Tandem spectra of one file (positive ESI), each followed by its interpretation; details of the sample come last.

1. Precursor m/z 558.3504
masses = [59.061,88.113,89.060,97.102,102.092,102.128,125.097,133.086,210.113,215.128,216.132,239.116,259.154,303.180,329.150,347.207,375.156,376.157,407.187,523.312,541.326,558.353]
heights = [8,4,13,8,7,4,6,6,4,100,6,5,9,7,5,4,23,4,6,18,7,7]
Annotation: Ion C25H52NO12+, likely [M+NH4]+ of C25H48O12; structure open. (p = 0.94). Eluted at 1.7 min.
Ranked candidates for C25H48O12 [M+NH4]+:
  O=C(O)CCCCCCCC(=O)OCCOCCOCCOCCOCCOCCOCCOCCO (in silico): 13%
  O=C(CCCCCCCC(=O)OCCOCCOCCOCCO)OCCOCCOCCOCCO (in silico): 9%
  something else: 78%
Fragment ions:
  558.353: precursor
  541.326: C25H49O12+ loss of NH3
  523.312: C25H47O11+ loss of H2O + NH3
  303.180: C15H27O6+
  259.154: C13H23O5+
  215.128: C11H19O4+
  133.086: C6H13O3+
  125.097: C8H13O+
  97.102: C7H13+
  89.060: C4H9O2+

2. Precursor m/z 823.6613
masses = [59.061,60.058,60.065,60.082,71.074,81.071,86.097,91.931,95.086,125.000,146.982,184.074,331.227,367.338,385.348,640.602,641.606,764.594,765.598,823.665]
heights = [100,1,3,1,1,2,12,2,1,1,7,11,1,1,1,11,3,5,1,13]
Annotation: Ion C46H93N2NaO6P+, likely [M+Na]+ of C46H93N2O6P; structure open. Class: Sphingolipids. (p = 0.93). Eluted at 14.5 min.
Fragment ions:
  823.665: precursor
  764.594: C43H84NNaO6P+ loss of C3H9N
  86.097: C5H12N+
  59.061: C2H7N2+

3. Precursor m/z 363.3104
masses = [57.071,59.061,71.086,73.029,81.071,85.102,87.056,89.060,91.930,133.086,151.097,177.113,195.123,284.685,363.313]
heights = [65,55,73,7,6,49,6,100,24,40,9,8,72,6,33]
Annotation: [M+H]+ of C20H42O5. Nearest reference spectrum 3,6,9,12-Tetraoxatetracosan-1-ol, CCCCCCCCCCCCOCCOCCOCCOCCO; the fit is partial, so an isomer is as likely. The spectrum does not place double bonds or branches. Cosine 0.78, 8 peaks. Eluted at 3.7 min.
Fragment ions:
  363.313: precursor
  195.123: C8H19O5+
  151.097: C6H15O4+
  85.102: C6H13+
  71.086: C5H11+
  57.071: C4H9+

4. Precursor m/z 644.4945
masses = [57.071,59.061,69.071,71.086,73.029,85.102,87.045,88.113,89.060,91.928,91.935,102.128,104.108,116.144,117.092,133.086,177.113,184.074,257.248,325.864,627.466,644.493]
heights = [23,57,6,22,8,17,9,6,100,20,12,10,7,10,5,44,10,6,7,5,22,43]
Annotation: Ion C32H70NO11+, likely [M+NH4]+ of C32H66O11; structure open. Class: Organooxygen compounds. (p = 0.92). Eluted at 3.7 min.
Ranked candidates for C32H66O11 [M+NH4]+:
  CCCCCCCCCCCCOCCOCCOCCOCCOCCOCCOCCOCCOCCOCCO: 45%
  CCCCCCCCCCCCC(O)COCCOCCOCCOCCOCCOCCOCCOCCOCCO: 4%
  something else: 51%
Fragment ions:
  644.493: precursor
  627.466: C32H67O11+ loss of NH3
  257.248: C16H33O2+
  177.113: C8H17O4+
  133.086: C6H13O3+
  117.092: C6H13O2+
  89.060: C4H9O2+
  87.045: C4H7O2+
  85.102: C6H13+
  73.029: C3H5O2+
  71.086: C5H11+
  69.071: C5H9+
  57.071: C4H9+

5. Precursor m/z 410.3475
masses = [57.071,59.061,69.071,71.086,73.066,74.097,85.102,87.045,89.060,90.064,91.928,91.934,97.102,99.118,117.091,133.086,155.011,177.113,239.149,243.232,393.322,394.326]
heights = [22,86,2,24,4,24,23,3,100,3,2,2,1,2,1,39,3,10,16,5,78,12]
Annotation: Composition C21H48NO6+; not identified further. Class: Organooxygen compounds. (p = 1.00). Eluted at 3.5 min.
Fragment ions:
  393.322: C21H45O6+ loss of NH3
  239.149: C10H23O6+
  85.102: C6H13+
  73.066: C4H9O+
  71.086: C5H11+
  57.071: C4H9+

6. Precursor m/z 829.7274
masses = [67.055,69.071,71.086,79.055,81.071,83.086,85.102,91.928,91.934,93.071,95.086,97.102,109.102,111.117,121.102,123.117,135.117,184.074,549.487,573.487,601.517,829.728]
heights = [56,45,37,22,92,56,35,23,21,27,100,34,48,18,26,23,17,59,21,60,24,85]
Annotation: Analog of TG 50:1; mass difference -4.0313, -H4. So [M+H]+ of C53H96O6. The formula is firmer than the structure. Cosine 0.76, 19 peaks. Eluted at 16.2 min.
Fragment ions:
  829.728: precursor
  573.487: C37H65O4+
  135.117: C10H15+
  123.117: C9H15+
  121.102: C9H13+
  111.117: C8H15+
  109.102: C8H13+
  97.102: C7H13+
  95.086: C7H11+
  93.071: C7H9+
  85.102: C6H13+
  83.086: C6H11+
  81.071: C6H9+
  79.055: C6H7+
  71.086: C5H11+
  69.071: C5H9+
  67.055: C5H7+

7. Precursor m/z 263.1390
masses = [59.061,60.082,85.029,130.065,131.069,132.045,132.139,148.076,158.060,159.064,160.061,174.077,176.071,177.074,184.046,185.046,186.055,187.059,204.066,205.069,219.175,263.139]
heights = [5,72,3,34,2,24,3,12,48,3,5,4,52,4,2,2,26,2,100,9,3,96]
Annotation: Composition C14H19N2O3+; not identified further. (p = 1.00). Eluted at 1.6 min.
Ranked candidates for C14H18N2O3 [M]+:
  C[N+](C)(C)C(Cc1c[nH]c2ccc(O)cc12)C(=O)[O-]: 30%
  something else: 70%
Fragment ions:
  263.139: precursor
  204.066: C11H10NO3+ loss of C3H9N
  186.055: C11H8NO2+ loss of C3H11NO
  176.071: C10H10NO2+ loss of C4H9NO
  158.060: C10H8NO+
  148.076: C9H10NO+
  132.045: C8H6NO+
  130.065: C9H8N+
  60.082: C3H10N+
  59.061: C2H7N2+

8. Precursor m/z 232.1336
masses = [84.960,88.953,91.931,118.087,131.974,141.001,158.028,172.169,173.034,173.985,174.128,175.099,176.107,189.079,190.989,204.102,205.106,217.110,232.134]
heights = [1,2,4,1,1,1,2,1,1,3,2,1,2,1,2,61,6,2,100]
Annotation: Composition C14H18NO2+; not identified further. (p = 0.99). Eluted at 7.7 min.
Fragment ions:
  232.134: precursor
  204.102: C12H14NO2+ loss of C2H4
  176.107: C11H14NO+ loss of C3H4O

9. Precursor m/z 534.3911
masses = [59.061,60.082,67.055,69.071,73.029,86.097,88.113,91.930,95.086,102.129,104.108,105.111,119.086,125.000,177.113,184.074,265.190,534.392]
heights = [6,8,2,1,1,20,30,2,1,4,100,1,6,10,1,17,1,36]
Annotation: Composition C28H57NO6P+; not identified further. Class: Glycerophospholipids. (p = 0.99). Eluted at 4.7 min.
Fragment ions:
  534.392: precursor
  125.000: C2H6O4P+
  119.086: C9H11+
  104.108: C5H14NO+
  102.129: C6H16N+
  88.113: C5H14N+
  86.097: C5H12N+
  60.082: C3H10N+

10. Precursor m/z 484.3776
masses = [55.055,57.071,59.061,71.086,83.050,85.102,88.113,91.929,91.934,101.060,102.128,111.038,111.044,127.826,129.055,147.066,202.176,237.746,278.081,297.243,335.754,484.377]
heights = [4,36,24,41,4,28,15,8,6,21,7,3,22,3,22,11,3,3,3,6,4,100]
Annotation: Composition C29H51NNaO3+; not identified further. This ion alone may not settle the call. (p = 0.90). Eluted at 7.3 min.
Fragment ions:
  484.377: precursor
  129.055: C6H9O3+
  111.044: C6H7O2+
  102.128: C6H16N+
  101.060: C5H9O2+
  88.113: C5H14N+
  85.102: C6H13+
  83.050: C5H7O+
  71.086: C5H11+
  57.071: C4H9+
  55.055: C4H7+

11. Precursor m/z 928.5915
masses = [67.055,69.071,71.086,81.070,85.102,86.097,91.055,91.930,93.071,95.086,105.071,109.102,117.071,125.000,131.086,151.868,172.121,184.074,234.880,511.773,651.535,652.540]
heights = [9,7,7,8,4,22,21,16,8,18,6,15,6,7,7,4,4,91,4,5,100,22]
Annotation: The ion is best explained as C49H87NO13P+. Eluted at 11.8 min.
Fragment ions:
  131.086: C10H11+
  125.000: C2H6O4P+
  117.071: C9H9+
  109.102: C8H13+
  105.071: C8H9+
  95.086: C7H11+
  93.071: C7H9+
  91.055: C7H7+
  86.097: C5H12N+
  81.070: C6H9+
  71.086: C5H11+
  69.071: C5H9+
  67.055: C5H7+

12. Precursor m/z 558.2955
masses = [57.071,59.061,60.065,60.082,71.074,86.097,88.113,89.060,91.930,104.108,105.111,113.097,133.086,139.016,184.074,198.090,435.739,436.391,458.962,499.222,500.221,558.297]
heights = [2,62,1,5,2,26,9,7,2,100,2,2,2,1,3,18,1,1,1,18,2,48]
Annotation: Composition C26H50KNO7P+; not identified further. This ion alone may not settle the call. (p = 0.93). Eluted at 3.3 min.
Fragment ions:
  558.297: precursor
  499.222: C23H41KO7P+ loss of C3H9N
  104.108: C5H14NO+
  88.113: C5H14N+
  86.097: C5H12N+
  60.082: C3H10N+

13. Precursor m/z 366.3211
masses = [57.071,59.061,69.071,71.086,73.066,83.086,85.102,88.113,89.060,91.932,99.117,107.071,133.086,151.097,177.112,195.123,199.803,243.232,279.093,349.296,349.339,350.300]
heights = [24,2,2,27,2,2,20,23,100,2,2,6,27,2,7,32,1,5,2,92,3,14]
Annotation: Composition C19H44NO5+; not identified further. (p = 1.00). Eluted at 3.7 min.
Fragment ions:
  349.296: C19H41O5+ loss of NH3
  195.123: C8H19O5+
  107.071: C4H11O3+
  85.102: C6H13+
  71.086: C5H11+
  57.071: C4H9+

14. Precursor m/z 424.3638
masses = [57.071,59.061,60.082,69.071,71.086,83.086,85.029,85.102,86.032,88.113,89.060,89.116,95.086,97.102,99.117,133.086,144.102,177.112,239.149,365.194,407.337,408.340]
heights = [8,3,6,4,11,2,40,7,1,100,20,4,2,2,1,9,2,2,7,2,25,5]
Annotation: Composition C22H50NO6+; not identified further. Class: Organooxygen compounds. (p = 0.92). Eluted at 3.5 min.
Fragment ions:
  407.337: C22H47O6+ loss of NH3
  239.149: C10H23O6+
  85.102: C6H13+
  85.029: C4H5O2+
  71.086: C5H11+
  57.071: C4H9+

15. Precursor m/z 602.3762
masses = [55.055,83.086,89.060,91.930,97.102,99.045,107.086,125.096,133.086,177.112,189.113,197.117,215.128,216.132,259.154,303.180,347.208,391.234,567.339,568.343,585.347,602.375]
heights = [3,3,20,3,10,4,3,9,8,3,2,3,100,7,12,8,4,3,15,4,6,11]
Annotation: Ion C27H56NO13+, likely [M+NH4]+ of C27H52O13; structure open. (p = 0.97). Eluted at 1.7 min.
Ranked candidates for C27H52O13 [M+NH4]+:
  O=C(O)CCCCCCCC(=O)OCCOCCOCCOCCOCCOCCOCCOCCOCCO (in silico): 15%
  O=C(CCCCCCCC(=O)OCCOCCOCCOCCOCCO)OCCOCCOCCOCCO (in silico): 7%
  something else: 78%
Fragment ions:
  602.375: precursor
  585.347: C27H53O13+ loss of NH3
  567.339: C27H51O12+ loss of H2O + NH3
  303.180: C15H27O6+
  259.154: C13H23O5+
  215.128: C11H19O4+
  133.086: C6H13O3+
  125.096: C8H13O+
  97.102: C7H13+
  89.060: C4H9O2+

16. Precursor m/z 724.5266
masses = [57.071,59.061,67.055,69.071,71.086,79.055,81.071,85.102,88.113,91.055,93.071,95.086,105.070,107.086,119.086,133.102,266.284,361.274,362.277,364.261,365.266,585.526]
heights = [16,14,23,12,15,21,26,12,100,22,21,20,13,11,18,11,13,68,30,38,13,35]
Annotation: Ion C41H75NO7P+, likely [M+H]+ of C41H74NO7P; structure open. Class: Glycerophospholipids. (p = 0.98). Eluted at 12.9 min.
Fragment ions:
  585.526: C39H69O3+
  364.261: C18H39NO4P+
  361.274: C23H37O3+
  266.284: C18H36N+
  133.102: C10H13+
  119.086: C9H11+
  107.086: C8H11+
  105.070: C8H9+
  95.086: C7H11+
  93.071: C7H9+
  91.055: C7H7+
  88.113: C5H14N+
  85.102: C6H13+
  81.071: C6H9+
  79.055: C6H7+
  71.086: C5H11+
  69.071: C5H9+
  67.055: C5H7+
  57.071: C4H9+

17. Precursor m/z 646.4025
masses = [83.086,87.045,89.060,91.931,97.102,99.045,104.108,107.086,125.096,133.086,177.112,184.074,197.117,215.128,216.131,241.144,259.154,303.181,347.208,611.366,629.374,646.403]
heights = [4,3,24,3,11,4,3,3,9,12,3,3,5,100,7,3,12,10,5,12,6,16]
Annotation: Ion C29H60NO14+, likely [M+NH4]+ of C29H56O14; structure open. (p = 0.97). Eluted at 1.7 min.
Ranked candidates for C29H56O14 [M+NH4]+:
  O=C(O)CCCCCCCC(=O)OCCOCCOCCOCCOCCOCCOCCOCCOCCOCCO (in silico): 16%
  something else: 84%
Fragment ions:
  646.403: precursor
  629.374: C29H57O14+ loss of NH3
  611.366: C29H55O13+ loss of H2O + NH3
  347.208: C17H31O7+
  303.181: C15H27O6+
  259.154: C13H23O5+
  215.128: C11H19O4+
  197.117: C11H17O3+
  133.086: C6H13O3+
  125.096: C8H13O+
  97.102: C7H13+
  89.060: C4H9O2+
  83.086: C6H11+

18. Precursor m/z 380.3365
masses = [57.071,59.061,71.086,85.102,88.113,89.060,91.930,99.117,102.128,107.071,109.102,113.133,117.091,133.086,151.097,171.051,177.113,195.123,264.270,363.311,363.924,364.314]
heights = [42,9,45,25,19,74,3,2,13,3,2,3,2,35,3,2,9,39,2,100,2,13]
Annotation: [M+NH4]+ of C20H42O5: 3,6,9,12-Tetraoxatetracosan-1-ol, CCCCCCCCCCCCOCCOCCOCCOCCO, or an isomer much like it. Class: Organooxygen compounds. (p = 0.93). Eluted at 3.7 min.
Ranked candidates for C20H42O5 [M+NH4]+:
  3,6,9,12-Tetraoxatetracosan-1-ol, CCCCCCCCCCCCOCCOCCOCCOCCO: 38%
  2-[2-[2-[2-(5-methylundecoxy)ethoxy]ethoxy]ethoxy]ethanol, CCCCCCC(C)CCCCOCCOCCOCCOCCO: 5%
  something else: 57%
Fragment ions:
  363.311: C20H43O5+ loss of NH3
  195.123: C8H19O5+
  85.102: C6H13+
  71.086: C5H11+
  57.071: C4H9+

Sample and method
Organism: Homo sapiens
Mass spectrometer: Q-Exactive
Preparation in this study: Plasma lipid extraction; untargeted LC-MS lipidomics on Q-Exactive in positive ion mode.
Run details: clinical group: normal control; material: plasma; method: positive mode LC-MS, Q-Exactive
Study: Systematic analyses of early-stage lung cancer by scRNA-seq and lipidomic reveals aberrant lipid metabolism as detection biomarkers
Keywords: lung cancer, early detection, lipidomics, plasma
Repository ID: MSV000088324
